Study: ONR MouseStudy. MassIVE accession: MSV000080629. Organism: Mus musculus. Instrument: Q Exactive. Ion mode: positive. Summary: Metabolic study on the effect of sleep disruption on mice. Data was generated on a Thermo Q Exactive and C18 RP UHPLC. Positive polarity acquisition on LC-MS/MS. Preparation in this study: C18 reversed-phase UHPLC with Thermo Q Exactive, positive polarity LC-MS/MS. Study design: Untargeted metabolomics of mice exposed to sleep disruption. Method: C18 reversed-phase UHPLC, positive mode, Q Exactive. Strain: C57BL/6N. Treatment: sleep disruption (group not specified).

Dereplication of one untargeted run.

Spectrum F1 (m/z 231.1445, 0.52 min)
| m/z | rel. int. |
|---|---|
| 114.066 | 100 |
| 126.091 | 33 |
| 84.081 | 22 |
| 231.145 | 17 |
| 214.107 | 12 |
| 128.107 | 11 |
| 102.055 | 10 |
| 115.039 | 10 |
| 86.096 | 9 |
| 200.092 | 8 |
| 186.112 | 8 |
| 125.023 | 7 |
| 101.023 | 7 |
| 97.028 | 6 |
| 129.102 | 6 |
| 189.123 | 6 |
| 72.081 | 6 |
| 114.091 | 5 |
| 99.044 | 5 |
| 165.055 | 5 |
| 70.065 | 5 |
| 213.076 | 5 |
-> Peaks explained: 126.091 C7H12NO+, 114.066 C4H8N3O+. C9H19N4O3+; most likely C9H18N4O3 as [M+H]+. No structure assigned. Class: Carboxylic acids and derivatives.
Structure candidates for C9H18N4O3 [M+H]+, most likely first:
CC(C)C(NC(=O)CN(C)C(=N)N)C(=O)O: 0.30
CC(NC(=N)N)C(=O)NC(C(=O)O)C(C)C (in silico): 0.07
not listed: 0.63

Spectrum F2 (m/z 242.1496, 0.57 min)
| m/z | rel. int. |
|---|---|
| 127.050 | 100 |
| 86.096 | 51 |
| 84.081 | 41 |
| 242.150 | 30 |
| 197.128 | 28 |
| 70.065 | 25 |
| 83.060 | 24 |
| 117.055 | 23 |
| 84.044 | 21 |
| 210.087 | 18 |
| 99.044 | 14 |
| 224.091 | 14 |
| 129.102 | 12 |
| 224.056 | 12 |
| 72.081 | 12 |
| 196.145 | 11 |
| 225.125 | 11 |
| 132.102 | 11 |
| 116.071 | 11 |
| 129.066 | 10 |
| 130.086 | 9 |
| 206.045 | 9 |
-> Fragments: 127.050 C5H7N2O2+, 86.096 C5H12N+. Ion formula C11H20N3O3+; adduct and structure open. Class: Carboxylic acids and derivatives.

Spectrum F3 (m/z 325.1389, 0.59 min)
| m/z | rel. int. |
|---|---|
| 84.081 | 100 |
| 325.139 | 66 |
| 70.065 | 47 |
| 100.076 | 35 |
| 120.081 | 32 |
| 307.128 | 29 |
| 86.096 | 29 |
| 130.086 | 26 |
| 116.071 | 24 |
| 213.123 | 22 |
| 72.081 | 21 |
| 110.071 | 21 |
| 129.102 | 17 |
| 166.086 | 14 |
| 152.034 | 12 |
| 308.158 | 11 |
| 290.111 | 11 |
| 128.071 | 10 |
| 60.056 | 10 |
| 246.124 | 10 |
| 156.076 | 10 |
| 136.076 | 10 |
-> Fragments: 84.081 C5H10N+, 70.065 C4H8N+. C15H21N2O6+; most likely C15H20N2O6 as [M+H]+. No structure assigned.

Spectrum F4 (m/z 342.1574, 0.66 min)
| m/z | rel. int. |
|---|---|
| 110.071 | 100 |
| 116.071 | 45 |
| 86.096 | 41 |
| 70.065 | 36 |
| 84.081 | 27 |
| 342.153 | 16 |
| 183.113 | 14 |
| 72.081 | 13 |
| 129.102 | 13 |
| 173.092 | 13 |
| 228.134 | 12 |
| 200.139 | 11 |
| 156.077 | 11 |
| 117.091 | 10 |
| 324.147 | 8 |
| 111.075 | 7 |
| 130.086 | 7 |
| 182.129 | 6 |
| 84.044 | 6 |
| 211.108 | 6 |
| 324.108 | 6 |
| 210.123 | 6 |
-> Main product ions: 116.071 C5H10NO2+, 110.071 C5H8N3+, 86.096 C5H12N+. Ion formula C17H20N5O3+; adduct and structure open. Class: Carboxylic acids and derivatives.

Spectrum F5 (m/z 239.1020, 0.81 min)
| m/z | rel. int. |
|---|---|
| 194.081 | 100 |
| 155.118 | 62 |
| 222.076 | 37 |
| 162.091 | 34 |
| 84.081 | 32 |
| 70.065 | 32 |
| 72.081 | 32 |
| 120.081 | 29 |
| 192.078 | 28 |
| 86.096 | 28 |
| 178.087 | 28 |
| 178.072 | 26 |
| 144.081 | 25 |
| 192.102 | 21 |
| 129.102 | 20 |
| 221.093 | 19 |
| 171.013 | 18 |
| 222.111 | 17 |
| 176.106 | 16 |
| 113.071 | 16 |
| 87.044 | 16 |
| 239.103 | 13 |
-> Fragments: 194.081 C10H12NO3+, 155.118 C8H15N2O+. Ion formula C11H15N2O4+; adduct and structure open.

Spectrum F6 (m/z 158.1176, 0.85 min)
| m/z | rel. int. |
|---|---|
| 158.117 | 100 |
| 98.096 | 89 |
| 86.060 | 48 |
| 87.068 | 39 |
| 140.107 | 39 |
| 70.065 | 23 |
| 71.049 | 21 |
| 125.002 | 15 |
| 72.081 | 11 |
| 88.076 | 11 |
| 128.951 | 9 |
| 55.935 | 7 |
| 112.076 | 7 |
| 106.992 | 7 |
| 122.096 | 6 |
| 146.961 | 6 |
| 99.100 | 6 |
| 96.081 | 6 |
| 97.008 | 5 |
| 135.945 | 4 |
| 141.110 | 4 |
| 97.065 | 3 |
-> Fragment formulas: 140.107 C8H14NO+, 98.096 C6H12N+, 86.060 C4H8NO+, 70.065 C4H8N+. C8H16NO2+; most likely C8H15NO2 as [M+H]+. No structure assigned.

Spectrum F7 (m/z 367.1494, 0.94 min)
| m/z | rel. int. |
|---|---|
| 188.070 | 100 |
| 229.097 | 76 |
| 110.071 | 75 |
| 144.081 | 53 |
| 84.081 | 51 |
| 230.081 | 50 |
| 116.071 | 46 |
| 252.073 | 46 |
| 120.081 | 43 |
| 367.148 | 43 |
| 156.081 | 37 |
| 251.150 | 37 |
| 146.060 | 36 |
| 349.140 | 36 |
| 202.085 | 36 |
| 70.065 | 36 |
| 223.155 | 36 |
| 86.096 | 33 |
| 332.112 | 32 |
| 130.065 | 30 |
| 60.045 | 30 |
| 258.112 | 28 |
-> Fragments: 229.097 C13H13N2O2+, 188.070 C11H10NO2+, 144.081 C10H10N+, 84.081 C5H10N+. C17H23N2O7+; most likely C17H22N2O7 as [M+H]+. No structure assigned.
Structure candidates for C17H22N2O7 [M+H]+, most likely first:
1-beta-D-Glucopyranosyl-L-tryptophan, NC(Cc1cn(C2OC(CO)C(O)C(O)C2O)c2ccccc12)C(=O)O: 0.09
Tryptophan 2-C-mannoside, NC(Cc1c(C2OC(CO)C(O)C(O)C2O)[nH]c2ccccc12)C(=O)O: 0.06
not listed: 0.85

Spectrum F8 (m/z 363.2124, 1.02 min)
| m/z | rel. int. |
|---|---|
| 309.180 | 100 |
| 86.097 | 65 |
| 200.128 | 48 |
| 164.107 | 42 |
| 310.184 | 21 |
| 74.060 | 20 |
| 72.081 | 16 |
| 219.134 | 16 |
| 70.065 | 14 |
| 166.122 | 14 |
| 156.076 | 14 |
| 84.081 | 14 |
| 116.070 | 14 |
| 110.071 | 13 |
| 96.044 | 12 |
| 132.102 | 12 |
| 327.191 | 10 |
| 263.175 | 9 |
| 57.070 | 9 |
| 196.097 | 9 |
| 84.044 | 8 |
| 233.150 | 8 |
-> Peaks explained: 309.180 C16H25N2O4+, 86.097 C5H12N+. C16H31N2O7+; most likely C16H30N2O7 as [M+H]+. No structure assigned.

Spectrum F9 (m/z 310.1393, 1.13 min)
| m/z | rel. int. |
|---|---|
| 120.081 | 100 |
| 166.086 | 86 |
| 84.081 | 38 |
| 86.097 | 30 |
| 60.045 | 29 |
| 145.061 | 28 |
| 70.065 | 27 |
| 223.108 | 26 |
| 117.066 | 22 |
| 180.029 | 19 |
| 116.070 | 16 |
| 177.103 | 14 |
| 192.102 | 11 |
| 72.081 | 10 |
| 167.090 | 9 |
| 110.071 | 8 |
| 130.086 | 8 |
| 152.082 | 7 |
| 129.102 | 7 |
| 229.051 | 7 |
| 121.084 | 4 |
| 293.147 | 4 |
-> Main product ions: 166.086 C9H12NO2+, 145.061 C5H9N2O3+, 120.081 C8H10N+, 86.097 C5H12N+, 84.081 C5H10N+, 60.045 C2H6NO+. C14H20N3O5+; most likely C14H19N3O5 as [M+H]+. No structure assigned.
Structure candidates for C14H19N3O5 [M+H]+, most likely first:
Ser-Gly-Phe, NC(CO)C(=O)NCC(=O)NC(Cc1ccccc1)C(=O)O: 0.10
not listed: 0.90

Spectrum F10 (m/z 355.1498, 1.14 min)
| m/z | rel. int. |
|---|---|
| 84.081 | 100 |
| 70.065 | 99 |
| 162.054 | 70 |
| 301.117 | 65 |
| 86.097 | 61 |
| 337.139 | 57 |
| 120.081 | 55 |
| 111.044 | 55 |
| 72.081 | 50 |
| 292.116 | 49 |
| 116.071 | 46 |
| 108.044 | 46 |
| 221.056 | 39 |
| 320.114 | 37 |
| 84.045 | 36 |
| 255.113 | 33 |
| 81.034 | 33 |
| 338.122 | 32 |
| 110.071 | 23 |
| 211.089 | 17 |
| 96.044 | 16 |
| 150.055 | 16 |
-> Fragment formulas: 162.054 C9H8NO2+, 84.081 C5H10N+, 70.065 C4H8N+. C16H23N2O7+; most likely C16H22N2O7 as [M+H]+. No structure assigned.

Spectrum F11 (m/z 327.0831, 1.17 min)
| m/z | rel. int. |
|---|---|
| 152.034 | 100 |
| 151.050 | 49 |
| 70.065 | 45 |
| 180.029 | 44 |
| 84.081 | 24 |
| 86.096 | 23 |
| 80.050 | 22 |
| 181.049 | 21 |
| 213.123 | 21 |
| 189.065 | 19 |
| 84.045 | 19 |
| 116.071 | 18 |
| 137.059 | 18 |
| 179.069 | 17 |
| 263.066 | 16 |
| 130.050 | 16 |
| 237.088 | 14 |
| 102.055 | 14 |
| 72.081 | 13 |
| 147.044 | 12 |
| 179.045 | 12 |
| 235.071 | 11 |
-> Main product ions: 152.034 C7H6NO3+, 151.050 C7H7N2O2+, 70.065 C4H8N+. C13H15N2O8+; most likely C13H14N2O8 as [M+H]+. No structure assigned. Class: Carboxylic acids and derivatives.

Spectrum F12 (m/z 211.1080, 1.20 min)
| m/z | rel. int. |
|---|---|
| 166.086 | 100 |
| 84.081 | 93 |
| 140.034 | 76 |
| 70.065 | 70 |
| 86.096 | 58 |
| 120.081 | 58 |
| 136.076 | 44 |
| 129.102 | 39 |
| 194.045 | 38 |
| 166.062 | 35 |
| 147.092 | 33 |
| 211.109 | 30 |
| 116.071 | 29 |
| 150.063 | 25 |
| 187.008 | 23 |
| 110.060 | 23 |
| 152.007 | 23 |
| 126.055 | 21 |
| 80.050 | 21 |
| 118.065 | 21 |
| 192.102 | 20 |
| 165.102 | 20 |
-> Tentative composition C10H15N2O3+.

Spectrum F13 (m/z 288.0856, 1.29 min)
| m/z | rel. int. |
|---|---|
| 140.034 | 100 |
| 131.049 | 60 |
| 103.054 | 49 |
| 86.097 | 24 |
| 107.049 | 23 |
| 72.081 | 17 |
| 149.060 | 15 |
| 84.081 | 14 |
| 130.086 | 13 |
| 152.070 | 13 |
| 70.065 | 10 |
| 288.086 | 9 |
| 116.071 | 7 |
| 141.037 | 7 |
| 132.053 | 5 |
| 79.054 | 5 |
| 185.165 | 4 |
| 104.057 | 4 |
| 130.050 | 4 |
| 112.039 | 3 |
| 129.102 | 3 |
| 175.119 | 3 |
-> Fragments: 140.034 C6H6NO3+, 131.049 C9H7O+, 107.049 C7H7O+, 103.054 C8H7+. C15H14NO5+; most likely C15H13NO5 as [M+H]+. No structure assigned.
Structure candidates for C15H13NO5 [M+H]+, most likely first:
O=C(OC(Cc1ccccc1)C(=O)O)c1cccnc1O (in silico): 0.17
O=C(O)c1ccc(=O)n(C(Cc2ccccc2)C(=O)O)c1: 0.10
not listed: 0.73

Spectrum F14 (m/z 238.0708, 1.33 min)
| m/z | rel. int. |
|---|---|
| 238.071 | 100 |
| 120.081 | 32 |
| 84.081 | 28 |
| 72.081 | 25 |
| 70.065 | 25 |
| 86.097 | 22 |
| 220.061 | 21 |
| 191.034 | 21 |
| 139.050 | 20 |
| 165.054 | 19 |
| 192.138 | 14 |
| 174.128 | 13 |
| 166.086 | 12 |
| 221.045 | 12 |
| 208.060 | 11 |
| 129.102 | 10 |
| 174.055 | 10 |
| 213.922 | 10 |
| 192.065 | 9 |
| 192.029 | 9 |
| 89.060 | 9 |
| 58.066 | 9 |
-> Fragment formulas: 220.061 C11H10NO4+, 191.034 C10H7O4+, 166.086 C9H12NO2+, 165.054 C9H9O3+, 120.081 C8H10N+, 70.065 C4H8N+. Tentative composition C11H12NO5+.

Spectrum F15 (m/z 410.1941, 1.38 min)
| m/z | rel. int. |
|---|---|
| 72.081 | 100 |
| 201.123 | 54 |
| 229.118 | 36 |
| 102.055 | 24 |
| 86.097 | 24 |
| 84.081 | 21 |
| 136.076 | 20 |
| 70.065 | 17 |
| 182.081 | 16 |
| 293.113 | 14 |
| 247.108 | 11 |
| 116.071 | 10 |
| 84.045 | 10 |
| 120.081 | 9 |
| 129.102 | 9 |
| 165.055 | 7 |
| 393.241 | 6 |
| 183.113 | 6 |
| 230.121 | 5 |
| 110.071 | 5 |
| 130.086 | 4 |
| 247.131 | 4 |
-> Peaks explained: 229.118 C10H17N2O4+, 201.123 C9H17N2O3+, 72.081 C4H10N+. Level 3: related to the [M+H]+ ion of Glu-Val-Phe, CC(C)C(NC(=O)C(N)CCC(=O)O)C(=O)NC(Cc1ccccc1)C(=O)O, with +O (+15.9949 Da). That gives C19H27N3O7 ([M+H]+). The formula is firmer than the structure.

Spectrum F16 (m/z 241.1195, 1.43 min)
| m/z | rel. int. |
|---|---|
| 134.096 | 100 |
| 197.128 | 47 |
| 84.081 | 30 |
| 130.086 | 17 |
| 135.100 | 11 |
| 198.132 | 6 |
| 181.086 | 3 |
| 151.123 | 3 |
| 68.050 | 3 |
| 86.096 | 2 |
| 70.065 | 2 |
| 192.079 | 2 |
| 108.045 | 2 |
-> Fragments: 197.128 C10H17N2O2+, 134.096 C9H12N+. C11H17N2O4+; most likely C11H16N2O4 as [M+H]+. No structure assigned. Class: Carboxylic acids and derivatives.
Structure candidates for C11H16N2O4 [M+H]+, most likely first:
NC(CCCCn1cccc1C(=O)O)C(=O)O (in silico): 0.12
not listed: 0.88

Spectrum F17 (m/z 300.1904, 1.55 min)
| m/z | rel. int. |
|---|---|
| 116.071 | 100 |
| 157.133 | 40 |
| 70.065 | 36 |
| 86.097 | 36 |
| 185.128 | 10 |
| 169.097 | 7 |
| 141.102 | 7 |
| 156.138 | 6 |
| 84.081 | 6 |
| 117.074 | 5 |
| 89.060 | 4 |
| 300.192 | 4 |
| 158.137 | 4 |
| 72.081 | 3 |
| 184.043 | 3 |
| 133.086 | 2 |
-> Assigned ions: 157.133 C8H17N2O+, 116.071 C5H10NO2+, 70.065 C4H8N+. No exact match. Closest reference: H-Ile-Pro-OH, CCC(C)C(N)C(=O)N1CCCC1C(=O)O ([M+H]+ 229.1547), shifted by +71.0371 (+C3H5NO). That gives C14H25N3O4 ([M+H]+). The formula is firmer than the structure.

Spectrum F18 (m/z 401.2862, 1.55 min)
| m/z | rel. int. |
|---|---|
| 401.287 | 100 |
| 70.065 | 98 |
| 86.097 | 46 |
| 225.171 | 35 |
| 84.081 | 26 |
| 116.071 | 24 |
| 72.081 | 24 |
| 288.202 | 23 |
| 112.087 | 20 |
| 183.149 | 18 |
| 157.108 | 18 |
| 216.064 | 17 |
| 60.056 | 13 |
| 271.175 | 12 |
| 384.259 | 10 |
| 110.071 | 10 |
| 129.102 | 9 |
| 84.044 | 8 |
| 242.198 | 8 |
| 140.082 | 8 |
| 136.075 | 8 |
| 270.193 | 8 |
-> Main product ions: 225.171 C11H21N4O+, 116.071 C5H10NO2+, 86.097 C5H12N+, 84.081 C5H10N+, 72.081 C4H10N+, 70.065 C4H8N+. C18H37N6O4+; most likely C18H36N6O4 as [M+H]+. No structure assigned. Class: Polypeptides.
Structure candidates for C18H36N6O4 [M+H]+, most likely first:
Arg-Ile-Ile, CCC(C)C(NC(=O)C(NC(=O)C(N)CCCN=C(N)N)C(C)CC)C(=O)O: 0.08
Arg-Ile-Leu, CCC(C)C(NC(=O)C(N)CCCN=C(N)N)C(=O)NC(CC(C)C)C(=O)O: 0.04
Arg-Leu-Ile, CCC(C)C(NC(=O)C(CC(C)C)NC(=O)C(N)CCCN=C(N)N)C(=O)O: 0.04
not listed: 0.84

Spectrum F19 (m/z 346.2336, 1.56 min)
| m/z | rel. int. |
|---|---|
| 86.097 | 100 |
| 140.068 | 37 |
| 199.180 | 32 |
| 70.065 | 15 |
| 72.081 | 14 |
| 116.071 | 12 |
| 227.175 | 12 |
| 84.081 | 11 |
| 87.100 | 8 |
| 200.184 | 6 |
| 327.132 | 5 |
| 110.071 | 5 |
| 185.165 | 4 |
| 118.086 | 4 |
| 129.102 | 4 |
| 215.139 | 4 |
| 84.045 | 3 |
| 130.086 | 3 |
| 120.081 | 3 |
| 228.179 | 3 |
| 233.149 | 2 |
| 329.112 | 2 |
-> Assigned ions: 199.180 C11H23N2O+, 86.097 C5H12N+, 70.065 C4H8N+. C16H32N3O5+; most likely C16H31N3O5 as [M+H]+. No structure assigned.

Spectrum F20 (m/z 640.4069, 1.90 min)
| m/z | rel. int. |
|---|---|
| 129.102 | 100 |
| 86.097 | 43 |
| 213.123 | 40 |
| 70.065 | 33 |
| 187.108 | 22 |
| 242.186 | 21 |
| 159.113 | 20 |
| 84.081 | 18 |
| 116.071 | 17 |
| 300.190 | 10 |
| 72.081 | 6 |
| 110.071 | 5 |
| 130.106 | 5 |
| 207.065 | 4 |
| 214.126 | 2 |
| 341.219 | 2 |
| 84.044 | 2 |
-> Fragments: 213.123 C10H17N2O3+, 129.102 C6H13N2O+, 86.097 C5H12N+, 70.065 C4H8N+. Ion formula C30H54N7O8+; adduct and structure open. Class: Polypeptides.

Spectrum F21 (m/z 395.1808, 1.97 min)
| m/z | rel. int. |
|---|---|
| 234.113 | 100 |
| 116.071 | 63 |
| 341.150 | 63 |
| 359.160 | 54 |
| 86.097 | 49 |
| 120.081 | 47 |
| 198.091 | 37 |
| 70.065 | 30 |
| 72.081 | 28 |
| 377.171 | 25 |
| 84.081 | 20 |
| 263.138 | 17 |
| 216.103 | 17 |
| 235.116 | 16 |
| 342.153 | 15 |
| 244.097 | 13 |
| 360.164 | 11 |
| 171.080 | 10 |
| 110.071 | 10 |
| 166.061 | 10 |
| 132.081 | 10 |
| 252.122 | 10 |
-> C19H27N2O7+; most likely C19H26N2O7 as [M+H]+. No structure assigned. Class: Carboxylic acids and derivatives.

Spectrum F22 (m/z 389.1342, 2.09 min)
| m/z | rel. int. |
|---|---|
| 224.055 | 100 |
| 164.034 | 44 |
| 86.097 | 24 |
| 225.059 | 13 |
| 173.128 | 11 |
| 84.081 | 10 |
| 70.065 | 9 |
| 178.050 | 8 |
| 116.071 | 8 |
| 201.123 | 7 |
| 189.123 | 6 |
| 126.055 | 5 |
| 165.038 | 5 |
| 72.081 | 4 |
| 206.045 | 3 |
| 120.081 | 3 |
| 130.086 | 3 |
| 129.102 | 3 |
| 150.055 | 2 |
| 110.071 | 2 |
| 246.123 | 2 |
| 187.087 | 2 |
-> Peaks explained: 224.055 C10H10NO5+, 178.050 C9H8NO3+, 164.034 C8H6NO3+, 86.097 C5H12N+, 84.081 C5H10N+, 70.065 C4H8N+. C19H21N2O7+; most likely C19H20N2O7 as [M+H]+. No structure assigned.

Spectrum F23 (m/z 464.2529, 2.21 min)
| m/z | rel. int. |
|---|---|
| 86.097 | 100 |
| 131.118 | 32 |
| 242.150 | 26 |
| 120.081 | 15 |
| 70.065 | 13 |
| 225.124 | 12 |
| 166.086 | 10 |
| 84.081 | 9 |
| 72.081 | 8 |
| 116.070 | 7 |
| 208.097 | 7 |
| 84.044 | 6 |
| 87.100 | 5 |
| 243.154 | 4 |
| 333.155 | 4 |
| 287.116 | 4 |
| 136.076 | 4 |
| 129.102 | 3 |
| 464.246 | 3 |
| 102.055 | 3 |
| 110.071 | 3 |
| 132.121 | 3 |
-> Fragment formulas: 242.150 C11H20N3O3+, 131.118 C6H15N2O+, 120.081 C8H10N+, 86.097 C5H12N+. C22H34N5O6+; most likely C22H33N5O6 as [M+H]+. No structure assigned. Class: Polypeptides.
Structure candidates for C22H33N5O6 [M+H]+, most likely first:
CC(C)CC(N)C(=O)NC(CCC(N)=O)C(=O)NCC(=O)NC(Cc1ccccc1)C(=O)O (in silico): 0.13
CCC(C)C(N)C(=O)NC(CCC(N)=O)C(=O)NCC(=O)NC(Cc1ccccc1)C(=O)O (in silico): 0.04
not listed: 0.83

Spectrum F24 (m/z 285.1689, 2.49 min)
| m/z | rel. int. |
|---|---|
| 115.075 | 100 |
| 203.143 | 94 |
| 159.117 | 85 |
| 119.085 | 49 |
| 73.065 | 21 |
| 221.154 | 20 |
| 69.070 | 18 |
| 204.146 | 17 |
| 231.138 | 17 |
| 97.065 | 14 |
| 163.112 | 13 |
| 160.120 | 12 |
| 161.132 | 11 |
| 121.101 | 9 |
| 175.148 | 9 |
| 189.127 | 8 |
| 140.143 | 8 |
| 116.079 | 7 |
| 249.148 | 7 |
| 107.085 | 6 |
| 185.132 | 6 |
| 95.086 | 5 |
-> Fragment formulas: 221.154 C14H21O2+, 203.143 C14H19O+, 159.117 C12H15+, 119.085 C9H11+, 115.075 C6H11O2+, 73.065 C4H9O+. Ion formula C15H25O5+; adduct and structure open.

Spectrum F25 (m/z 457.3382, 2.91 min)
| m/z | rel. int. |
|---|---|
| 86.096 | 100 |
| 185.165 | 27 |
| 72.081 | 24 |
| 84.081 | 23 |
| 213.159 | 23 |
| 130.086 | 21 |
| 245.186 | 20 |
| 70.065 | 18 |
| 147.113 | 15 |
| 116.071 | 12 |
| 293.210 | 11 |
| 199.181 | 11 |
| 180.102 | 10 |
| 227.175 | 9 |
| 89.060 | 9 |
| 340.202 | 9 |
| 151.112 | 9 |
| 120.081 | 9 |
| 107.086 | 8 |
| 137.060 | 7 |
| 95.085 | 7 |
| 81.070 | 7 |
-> Main product ions: 185.165 C10H21N2O+, 86.096 C5H12N+, 84.081 C5H10N+, 72.081 C4H10N+. C23H45N4O5+; most likely C23H44N4O5 as [M+H]+. No structure assigned.
